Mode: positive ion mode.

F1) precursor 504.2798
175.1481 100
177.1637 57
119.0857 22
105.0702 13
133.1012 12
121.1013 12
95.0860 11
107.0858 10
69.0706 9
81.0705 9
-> C24H42NO10+; most likely C24H38O10 as [M+NH4]+. No structure assigned. CE 27.5.
Peak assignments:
- 177.1637 C13H21+
- 175.1481 C13H19+
- 133.1012 C10H13+
- 121.1013 C9H13+
- 119.0857 C9H11+
- 107.0858 C8H11+
- 105.0702 C8H9+
- 95.0860 C7H11+
- 81.0705 C6H9+
- 69.0706 C5H9+

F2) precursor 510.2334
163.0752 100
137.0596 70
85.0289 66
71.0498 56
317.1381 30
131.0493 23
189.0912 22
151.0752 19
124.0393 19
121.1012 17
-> C25H36NO10+; most likely C25H32O10 as [M+NH4]+. No structure assigned. CE 27.5.
Possible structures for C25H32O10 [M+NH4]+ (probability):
- Massonianoside B, COc1cc(C2Oc3c(O)cc(CCCO)cc3C2CO)ccc1OC1OC(C)C(O)C(O)C1O, p=21%
- COc1cc(C2Oc3cc(CCCO)ccc3OC2COC2OC(C)C(O)C(O)C2O)ccc1O, p=6%
- COc1cc(C2Oc3ccc(CCCOC4OC(C)C(O)C(O)C4O)cc3OC2CO)ccc1O, p=4%
- COc1cc(C2Oc3cc(CCCOC4OC(C)C(O)C(O)C4O)ccc3OC2CO)ccc1O, p=4%
- not listed, p=65%
Peak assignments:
- 317.1381 C18H21O5+
- 189.0912 C12H13O2+
- 163.0752 C10H11O2+
- 151.0752 C9H11O2+
- 137.0596 C8H9O2+
- 131.0493 C9H7O+
- 121.1012 C9H13+
- 85.0289 C4H5O2+
- 71.0498 C4H7O+

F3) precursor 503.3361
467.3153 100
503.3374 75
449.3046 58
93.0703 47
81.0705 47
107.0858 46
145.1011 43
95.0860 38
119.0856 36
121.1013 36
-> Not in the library, but it fragments like Platicodigenin (CC1(C)CCC2(C(=O)O)C(O)CC3(C)C(=CCC4C5(C)CC(O)C(O)C(CO)(CO)C5CCC43C)C2C1) offset by -18.0106 = -H2O. Ion formula C30H47O6+. The link is tentative. CE 27.5.
Peak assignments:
- 503.3374 precursor
- 467.3153 C30H43O4+ (loss of 2 H2O)
- 449.3046 C30H41O3+ (loss of 3 H2O)
- 145.1011 C11H13+
- 121.1013 C9H13+
- 119.0856 C9H11+
- 107.0858 C8H11+
- 95.0860 C7H11+
- 93.0703 C7H9+
- 81.0705 C6H9+

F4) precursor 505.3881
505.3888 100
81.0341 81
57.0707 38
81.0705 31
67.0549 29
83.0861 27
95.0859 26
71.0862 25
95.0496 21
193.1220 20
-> Ion formula C31H53O5+; adduct and structure open. CE 27.5.
Peak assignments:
- 505.3888 precursor
- 193.1220 C12H17O2+
- 95.0859 C7H11+
- 95.0496 C6H7O+
- 83.0861 C6H11+
- 81.0705 C6H9+
- 81.0341 C5H5O+
- 71.0862 C5H11+
- 67.0549 C5H7+
- 57.0707 C4H9+

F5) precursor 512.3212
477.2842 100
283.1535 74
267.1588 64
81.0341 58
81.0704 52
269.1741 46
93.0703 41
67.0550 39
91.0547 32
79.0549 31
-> C27H46NO8+; most likely C27H42O8 as [M+NH4]+. No structure assigned. CE 27.5.
Peak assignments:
- 477.2842 C27H41O7+ (loss of H2O + NH3)
- 283.1535 C15H23O5+
- 269.1741 C15H25O4+
- 267.1588 C15H23O4+
- 93.0703 C7H9+
- 91.0547 C7H7+
- 81.0704 C6H9+
- 81.0341 C5H5O+
- 79.0549 C6H7+
- 67.0550 C5H7+

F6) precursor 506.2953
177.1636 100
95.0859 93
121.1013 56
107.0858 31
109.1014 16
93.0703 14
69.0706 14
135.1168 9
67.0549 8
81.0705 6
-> C24H44NO10+; most likely C24H40O10 as [M+NH4]+. No structure assigned. CE 27.5.
Possible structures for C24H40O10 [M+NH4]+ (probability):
- alpha-Ionol O-[arabinosyl-(1->6)-glucoside], CC1=CCCC(C)(C)C1C=CC(C)OC1OC(COC2OC(CO)C(O)C2O)C(O)C(O)C1O, p=23%
- CC1=C(C=CC(C)OC2OC(COC3OCC(O)C(O)C3O)C(O)C(O)C2O)C(C)(C)CCC1 (in silico), p=12%
- not listed, p=65%
Peak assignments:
- 177.1636 C13H21+
- 135.1168 C10H15+
- 121.1013 C9H13+
- 109.1014 C8H13+
- 107.0858 C8H11+
- 95.0859 C7H11+
- 93.0703 C7H9+
- 81.0705 C6H9+
- 69.0706 C5H9+
- 67.0549 C5H7+

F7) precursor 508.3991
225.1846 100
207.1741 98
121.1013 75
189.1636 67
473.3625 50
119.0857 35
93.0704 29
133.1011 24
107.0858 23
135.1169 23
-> Ion formula C30H54NO5+; adduct and structure open. CE 27.5.
Peak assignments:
- 473.3625 C30H49O4+ (loss of H2O + NH3)
- 225.1846 C14H25O2+
- 207.1741 C14H23O+
- 189.1636 C14H21+
- 135.1169 C10H15+
- 133.1011 C10H13+
- 121.1013 C9H13+
- 119.0857 C9H11+
- 107.0858 C8H11+
- 93.0704 C7H9+

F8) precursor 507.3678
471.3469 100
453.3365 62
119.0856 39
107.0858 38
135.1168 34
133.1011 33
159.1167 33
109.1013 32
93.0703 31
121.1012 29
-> C30H51O6+; most likely C30H50O6 as [M+H]+. No structure assigned. CE 27.5.
Possible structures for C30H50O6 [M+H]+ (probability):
- 24-epiquadrangularic acid L, CC(CCC(O)C(C)(C)O)C1CCC2(C)C3CCC4C(C)(C(=O)O)C(O)CC(O)C45CC35CCC12C, p=7%
- CC1(C)CCCC(C)(C2CCC3(C)C2C(O)CC2C(C)(CC(=O)O)C(C(C)(C)C(=O)O)CCC23C)O1, p=4%
- not listed, p=89%
Peak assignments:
- 471.3469 C30H47O4+ (loss of 2 H2O)
- 453.3365 C30H45O3+ (loss of 3 H2O)
- 159.1167 C12H15+
- 135.1168 C10H15+
- 133.1011 C10H13+
- 121.1012 C9H13+
- 119.0856 C9H11+
- 109.1013 C8H13+
- 107.0858 C8H11+
- 93.0703 C7H9+

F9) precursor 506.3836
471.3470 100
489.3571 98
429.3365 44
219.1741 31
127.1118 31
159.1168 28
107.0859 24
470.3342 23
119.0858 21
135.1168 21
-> C30H52NO5+; most likely C30H48O5 as [M+NH4]+. No structure assigned. CE 27.5.
Peak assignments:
- 489.3571 C30H49O5+ (loss of NH3)
- 471.3470 C30H47O4+ (loss of H2O + NH3)
- 429.3365 C28H45O3+ (loss of C2H7NO2)
- 219.1741 C15H23O+
- 159.1168 C12H15+
- 135.1168 C10H15+
- 127.1118 C8H15O+
- 119.0858 C9H11+
- 107.0859 C8H11+

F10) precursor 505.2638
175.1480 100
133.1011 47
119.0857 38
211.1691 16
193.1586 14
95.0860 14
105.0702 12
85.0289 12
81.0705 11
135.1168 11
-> Ion formula C24H41O11+; adduct and structure open. CE 27.5.
Peak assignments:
- 211.1691 C13H23O2+
- 193.1586 C13H21O+
- 175.1480 C13H19+
- 135.1168 C10H15+
- 133.1011 C10H13+
- 119.0857 C9H11+
- 105.0702 C8H9+
- 95.0860 C7H11+
- 85.0289 C4H5O2+
- 81.0705 C6H9+

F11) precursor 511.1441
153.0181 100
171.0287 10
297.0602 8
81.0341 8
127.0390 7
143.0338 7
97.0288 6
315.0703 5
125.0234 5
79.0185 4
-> Ion formula C23H27O13+; adduct and structure open. Class: Organooxygen compounds. CE 27.5.
Peak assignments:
- 315.0703 C13H15O9+
- 297.0602 C13H13O8+
- 171.0287 C7H7O5+
- 153.0181 C7H5O4+
- 143.0338 C6H7O4+
- 127.0390 C6H7O3+
- 125.0234 C6H5O3+
- 97.0288 C5H5O2+
- 81.0341 C5H5O+
- 79.0185 C5H3O+

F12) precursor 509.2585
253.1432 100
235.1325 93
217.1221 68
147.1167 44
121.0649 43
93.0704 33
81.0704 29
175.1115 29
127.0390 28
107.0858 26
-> C23H41O12+; most likely C23H40O12 as [M+H]+. No structure assigned. CE 27.5.
Peak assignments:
- 253.1432 C14H21O4+
- 235.1325 C14H19O3+
- 217.1221 C14H17O2+
- 175.1115 C12H15O+
- 147.1167 C11H15+
- 127.0390 C6H7O3+
- 121.0649 C8H9O+
- 107.0858 C8H11+
- 93.0704 C7H9+
- 81.0704 C6H9+

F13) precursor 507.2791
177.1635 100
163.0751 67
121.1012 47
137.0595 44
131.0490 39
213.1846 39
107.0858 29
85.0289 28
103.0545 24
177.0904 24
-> C24H43O11+; most likely C24H42O11 as [M+H]+. No structure assigned. CE 27.5.
Peak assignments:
- 213.1846 C13H25O2+
- 177.1635 C13H21+
- 177.0904 C11H13O2+
- 163.0751 C10H11O2+
- 137.0595 C8H9O2+
- 131.0490 C9H7O+
- 121.1012 C9H13+
- 107.0858 C8H11+
- 103.0545 C8H7+
- 85.0289 C4H5O2+

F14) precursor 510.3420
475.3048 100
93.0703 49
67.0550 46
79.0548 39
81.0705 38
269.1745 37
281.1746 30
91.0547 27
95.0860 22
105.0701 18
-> C28H48NO7+; most likely C28H44O7 as [M+NH4]+. No structure assigned. CE 27.5.
Peak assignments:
- 475.3048 C28H43O6+ (loss of H2O + NH3)
- 281.1746 C16H25O4+
- 269.1745 C15H25O4+
- 105.0701 C8H9+
- 95.0860 C7H11+
- 93.0703 C7H9+
- 91.0547 C7H7+
- 81.0705 C6H9+
- 79.0548 C6H7+
- 67.0550 C5H7+

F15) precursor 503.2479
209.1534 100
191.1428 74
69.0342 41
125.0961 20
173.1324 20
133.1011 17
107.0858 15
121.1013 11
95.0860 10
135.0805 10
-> Ion formula C24H39O11+; adduct and structure open. CE 27.5.
Peak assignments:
- 209.1534 C13H21O2+
- 191.1428 C13H19O+
- 173.1324 C13H17+
- 135.0805 C9H11O+
- 133.1011 C10H13+
- 125.0961 C8H13O+
- 121.1013 C9H13+
- 107.0858 C8H11+
- 95.0860 C7H11+
- 69.0342 C4H5O+

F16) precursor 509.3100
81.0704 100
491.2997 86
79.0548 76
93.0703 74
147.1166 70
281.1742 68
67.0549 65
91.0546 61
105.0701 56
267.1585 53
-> Ion formula C28H45O8+; adduct and structure open. CE 27.5.
Peak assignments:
- 491.2997 C28H43O7+ (loss of H2O)
- 281.1742 C16H25O4+
- 267.1585 C15H23O4+
- 147.1166 C11H15+
- 105.0701 C8H9+
- 93.0703 C7H9+
- 91.0546 C7H7+
- 81.0704 C6H9+
- 79.0548 C6H7+
- 67.0549 C5H7+

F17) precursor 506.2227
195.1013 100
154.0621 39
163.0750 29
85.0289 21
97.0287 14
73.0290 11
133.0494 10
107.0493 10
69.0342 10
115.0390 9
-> C22H36NO12+; most likely C22H32O12 as [M+NH4]+. No structure assigned. Class: Organooxygen compounds. CE 27.5.
Possible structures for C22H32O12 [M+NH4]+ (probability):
- C=CCc1cc(OC)c(OC2OC(COC3OCC(O)C(O)C3O)C(O)C(O)C2O)c(OC)c1 (in silico), p=12%
- not listed, p=88%
Peak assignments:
- 195.1013 C11H15O3+
- 163.0750 C10H11O2+
- 154.0621 C8H10O3+•
- 133.0494 C5H9O4+
- 115.0390 C5H7O3+
- 107.0493 C7H7O+
- 97.0287 C5H5O2+
- 85.0289 C4H5O2+
- 73.0290 C3H5O2+
- 69.0342 C4H5O+

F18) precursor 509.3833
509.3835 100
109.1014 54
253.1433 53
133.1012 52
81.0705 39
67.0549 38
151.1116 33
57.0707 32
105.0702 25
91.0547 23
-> Ion formula C30H53O6+; adduct and structure open. CE 27.5.
Peak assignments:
- 509.3835 precursor
- 253.1433 C14H21O4+
- 151.1116 C10H15O+
- 133.1012 C10H13+
- 109.1014 C8H13+
- 105.0702 C8H9+
- 91.0547 C7H7+
- 81.0705 C6H9+
- 67.0549 C5H7+
- 57.0707 C4H9+

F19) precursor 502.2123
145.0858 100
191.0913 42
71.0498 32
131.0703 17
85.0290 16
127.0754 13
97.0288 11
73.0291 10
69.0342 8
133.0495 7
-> C19H36NO14+; most likely C19H32O14 as [M+NH4]+. No structure assigned. CE 27.5.
Peak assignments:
- 191.0913 C8H15O5+
- 145.0858 C7H13O3+
- 133.0495 C5H9O4+
- 131.0703 C6H11O3+
- 127.0754 C7H11O2+
- 97.0288 C5H5O2+
- 85.0290 C4H5O2+
- 73.0291 C3H5O2+
- 71.0498 C4H7O+
- 69.0342 C4H5O+

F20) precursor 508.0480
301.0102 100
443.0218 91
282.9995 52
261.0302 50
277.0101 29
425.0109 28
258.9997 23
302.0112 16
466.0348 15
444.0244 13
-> Unassigned. CE 27.5.

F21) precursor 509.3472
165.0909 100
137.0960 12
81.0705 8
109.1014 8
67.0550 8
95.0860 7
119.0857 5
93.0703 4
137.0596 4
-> Ion formula C29H49O7+; adduct and structure open. Class: Prenol lipids. CE 27.5.
Peak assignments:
- 165.0909 C10H13O2+
- 137.0960 C9H13O+
- 137.0596 C8H9O2+
- 119.0857 C9H11+
- 109.1014 C8H13+
- 95.0860 C7H11+
- 93.0703 C7H9+
- 81.0705 C6H9+
- 67.0550 C5H7+

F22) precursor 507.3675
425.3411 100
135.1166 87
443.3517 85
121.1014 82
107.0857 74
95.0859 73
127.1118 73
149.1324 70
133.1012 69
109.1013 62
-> Ion formula C30H51O6+; adduct and structure open. CE 27.5.
Peak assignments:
- 443.3517 C29H47O3+ (loss of CH2O2 + H2O)
- 425.3411 C29H45O2+ (loss of CH6O4)
- 149.1324 C11H17+
- 135.1166 C10H15+
- 133.1012 C10H13+
- 127.1118 C8H15O+
- 121.1014 C9H13+
- 109.1013 C8H13+
- 107.0857 C8H11+
- 95.0859 C7H11+

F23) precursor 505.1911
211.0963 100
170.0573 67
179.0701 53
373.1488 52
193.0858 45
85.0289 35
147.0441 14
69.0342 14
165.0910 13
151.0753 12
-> C22H33O13+; most likely C22H32O13 as [M+H]+. No structure assigned. CE 27.5.
Peak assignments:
- 373.1488 C17H25O9+
- 211.0963 C11H15O4+
- 193.0858 C11H13O3+
- 179.0701 C10H11O3+
- 170.0573 C8H10O4+•
- 165.0910 C10H13O2+
- 151.0753 C9H11O2+
- 147.0441 C9H7O2+
- 85.0289 C4H5O2+
- 69.0342 C4H5O+

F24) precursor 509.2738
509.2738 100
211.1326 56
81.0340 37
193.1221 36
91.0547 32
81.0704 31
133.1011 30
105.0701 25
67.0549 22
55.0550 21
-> Ion formula probably C27H41O9+. CE 27.5.
Peak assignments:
- 509.2738 precursor
- 211.1326 C12H19O3+
- 193.1221 C12H17O2+
- 133.1011 C10H13+
- 105.0701 C8H9+
- 91.0547 C7H7+
- 81.0704 C6H9+
- 81.0340 C5H5O+
- 67.0549 C5H7+
- 55.0550 C4H7+

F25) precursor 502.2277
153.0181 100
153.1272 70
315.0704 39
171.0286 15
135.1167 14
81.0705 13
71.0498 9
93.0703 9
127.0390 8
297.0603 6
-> C23H36NO11+; most likely C23H32O11 as [M+NH4]+. No structure assigned. Class: Benzene and substituted derivatives. CE 27.5.
Possible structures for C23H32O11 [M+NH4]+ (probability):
- CC1(C)OC2(C)CCC1CC2OC1OC(COC(=O)c2cc(O)c(O)c(O)c2)C(O)C(O)C1O, p=24%
- CC(C)(O)C1CC=C(COC2OC(COC(=O)c3cc(O)c(O)c(O)c3)C(O)C(O)C2O)CC1, p=5%
- not listed, p=71%
Peak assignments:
- 315.0704 C13H15O9+
- 297.0603 C13H13O8+
- 171.0286 C7H7O5+
- 153.1272 C10H17O+
- 153.0181 C7H5O4+
- 135.1167 C10H15+
- 127.0390 C6H7O3+
- 93.0703 C7H9+
- 81.0705 C6H9+
- 71.0498 C4H7O+

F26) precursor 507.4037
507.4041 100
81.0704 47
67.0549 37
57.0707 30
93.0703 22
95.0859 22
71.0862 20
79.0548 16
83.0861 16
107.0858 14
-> Ion formula probably C31H55O5+. CE 27.5.
Peak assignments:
- 507.4041 precursor
- 107.0858 C8H11+
- 95.0859 C7H11+
- 93.0703 C7H9+
- 83.0861 C6H11+
- 81.0704 C6H9+
- 79.0548 C6H7+
- 71.0862 C5H11+
- 67.0549 C5H7+
- 57.0707 C4H9+

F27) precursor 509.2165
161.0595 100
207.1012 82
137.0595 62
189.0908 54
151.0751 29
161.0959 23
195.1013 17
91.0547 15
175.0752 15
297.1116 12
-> Ion formula C29H33O8+; adduct and structure open. CE 27.5.
Peak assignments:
- 297.1116 C18H17O4+
- 207.1012 C12H15O3+
- 195.1013 C11H15O3+
- 189.0908 C12H13O2+
- 175.0752 C11H11O2+
- 161.0959 C11H13O+
- 161.0595 C10H9O2+
- 151.0751 C9H11O2+
- 137.0595 C8H9O2+
- 91.0547 C7H7+

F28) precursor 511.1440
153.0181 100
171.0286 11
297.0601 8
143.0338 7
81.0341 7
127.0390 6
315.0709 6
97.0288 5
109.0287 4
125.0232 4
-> Ion formula C23H27O13+; adduct and structure open. Class: Organooxygen compounds. CE 27.5.
Peak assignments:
- 315.0709 C13H15O9+
- 297.0601 C13H13O8+
- 171.0286 C7H7O5+
- 153.0181 C7H5O4+
- 143.0338 C6H7O4+
- 127.0390 C6H7O3+
- 125.0232 C6H5O3+
- 109.0287 C6H5O2+
- 97.0288 C5H5O2+
- 81.0341 C5H5O+

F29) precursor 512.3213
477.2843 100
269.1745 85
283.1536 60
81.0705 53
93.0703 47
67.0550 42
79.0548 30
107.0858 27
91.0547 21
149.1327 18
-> C27H46NO8+; most likely C27H42O8 as [M+NH4]+. No structure assigned. CE 27.5.
Peak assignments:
- 477.2843 C27H41O7+ (loss of H2O + NH3)
- 283.1536 C15H23O5+
- 269.1745 C15H25O4+
- 149.1327 C11H17+
- 107.0858 C8H11+
- 93.0703 C7H9+
- 91.0547 C7H7+
- 81.0705 C6H9+
- 79.0548 C6H7+
- 67.0550 C5H7+

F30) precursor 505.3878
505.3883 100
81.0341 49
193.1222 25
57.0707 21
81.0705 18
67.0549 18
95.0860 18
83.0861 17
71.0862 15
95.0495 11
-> Ion formula C31H53O5+; adduct and structure open. CE 27.5.
Peak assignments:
- 505.3883 precursor
- 193.1222 C12H17O2+
- 95.0860 C7H11+
- 95.0495 C6H7O+
- 83.0861 C6H11+
- 81.0705 C6H9+
- 81.0341 C5H5O+
- 71.0862 C5H11+
- 67.0549 C5H7+
- 57.0707 C4H9+

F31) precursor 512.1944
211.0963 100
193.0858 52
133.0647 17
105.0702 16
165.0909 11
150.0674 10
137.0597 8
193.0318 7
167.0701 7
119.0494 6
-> Ion formula C24H34NO9S+; adduct and structure open. CE 27.5.
Peak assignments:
- 211.0963 C11H15O4+
- 193.0858 C11H13O3+
- 193.0318 C10H9O2S+
- 167.0701 C9H11O3+
- 165.0909 C10H13O2+
- 150.0674 C9H10O2+•
- 137.0597 C8H9O2+
- 133.0647 C9H9O+
- 119.0494 C8H7O+
- 105.0702 C8H9+

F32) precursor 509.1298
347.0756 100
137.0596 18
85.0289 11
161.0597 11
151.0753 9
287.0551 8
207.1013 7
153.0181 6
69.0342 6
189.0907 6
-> C23H25O13+; most likely C23H24O13 as [M+H]+. No structure assigned. Class: Flavonoids. CE 27.5.
Possible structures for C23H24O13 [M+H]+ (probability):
- Syringetin-3-O-glucoside, COc1cc(-c2oc3cc(O)cc(O)c3c(=O)c2OC2OC(CO)C(O)C(O)C2O)cc(OC)c1O, p=30%
- not listed, p=70%
Peak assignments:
- 347.0756 C17H15O8+
- 287.0551 C15H11O6+
- 207.1013 C12H15O3+
- 189.0907 C12H13O2+
- 161.0597 C10H9O2+
- 153.0181 C7H5O4+
- 151.0753 C9H11O2+
- 137.0596 C8H9O2+
- 85.0289 C4H5O2+
- 69.0342 C4H5O+

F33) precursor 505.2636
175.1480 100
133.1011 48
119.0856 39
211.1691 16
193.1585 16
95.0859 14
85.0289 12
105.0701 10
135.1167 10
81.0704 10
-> Ion formula C24H41O11+; adduct and structure open. CE 27.5.
Peak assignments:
- 211.1691 C13H23O2+
- 193.1585 C13H21O+
- 175.1480 C13H19+
- 135.1167 C10H15+
- 133.1011 C10H13+
- 119.0856 C9H11+
- 105.0701 C8H9+
- 95.0859 C7H11+
- 85.0289 C4H5O2+
- 81.0704 C6H9+

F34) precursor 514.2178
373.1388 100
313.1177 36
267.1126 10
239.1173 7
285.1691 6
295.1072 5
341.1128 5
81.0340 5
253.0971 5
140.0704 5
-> Not annotated. CE 27.5.

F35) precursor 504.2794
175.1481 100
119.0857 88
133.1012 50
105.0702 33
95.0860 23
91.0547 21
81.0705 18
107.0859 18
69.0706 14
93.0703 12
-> C24H42NO10+; most likely C24H38O10 as [M+NH4]+. No structure assigned. CE 27.5.
Peak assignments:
- 175.1481 C13H19+
- 133.1012 C10H13+
- 119.0857 C9H11+
- 107.0859 C8H11+
- 105.0702 C8H9+
- 95.0860 C7H11+
- 93.0703 C7H9+
- 91.0547 C7H7+
- 81.0705 C6H9+
- 69.0706 C5H9+

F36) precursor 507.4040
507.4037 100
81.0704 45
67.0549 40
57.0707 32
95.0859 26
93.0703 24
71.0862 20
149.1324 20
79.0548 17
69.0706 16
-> Ion formula probably C31H55O5+. CE 27.5.
Peak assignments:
- 507.4037 precursor
- 149.1324 C11H17+
- 95.0859 C7H11+
- 93.0703 C7H9+
- 81.0704 C6H9+
- 79.0548 C6H7+
- 71.0862 C5H11+
- 69.0706 C5H9+
- 67.0549 C5H7+
- 57.0707 C4H9+

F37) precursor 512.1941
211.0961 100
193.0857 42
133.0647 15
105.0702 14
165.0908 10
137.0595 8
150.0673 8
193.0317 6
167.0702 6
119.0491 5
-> Ion formula C24H34NO9S+; adduct and structure open. CE 27.5.
Peak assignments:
- 211.0961 C11H15O4+
- 193.0857 C11H13O3+
- 193.0317 C10H9O2S+
- 167.0702 C9H11O3+
- 165.0908 C10H13O2+
- 137.0595 C8H9O2+
- 133.0647 C9H9O+
- 119.0491 C8H7O+
- 105.0702 C8H9+

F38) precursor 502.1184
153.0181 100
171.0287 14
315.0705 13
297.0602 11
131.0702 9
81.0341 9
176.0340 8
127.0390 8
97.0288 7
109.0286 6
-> [M+NH4]+, C20H20O14, O=C(OCC1OC(OC(=O)c2cc(O)c(O)c(O)c2)C(O)C(O)C1O)c1cc(O)c(O)c(O)c1, [3,4,5-trihydroxy-6-(3,4,5-trihydroxybenzoyl)oxyoxan-2-yl]methyl 3,4,5-trihydroxybenzoate [level 2] Stereochemistry is not determined. Class: Tannins. CE 27.5.
Peak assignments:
- 315.0705 C13H15O9+
- 297.0602 C13H13O8+
- 171.0287 C7H7O5+
- 153.0181 C7H5O4+
- 127.0390 C6H7O3+
- 109.0286 C6H5O2+
- 97.0288 C5H5O2+
- 81.0341 C5H5O+

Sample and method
Species named by the depositors: Quercus aliena var. acutiserrata
Mass spectrometer: Q Exactive
Study: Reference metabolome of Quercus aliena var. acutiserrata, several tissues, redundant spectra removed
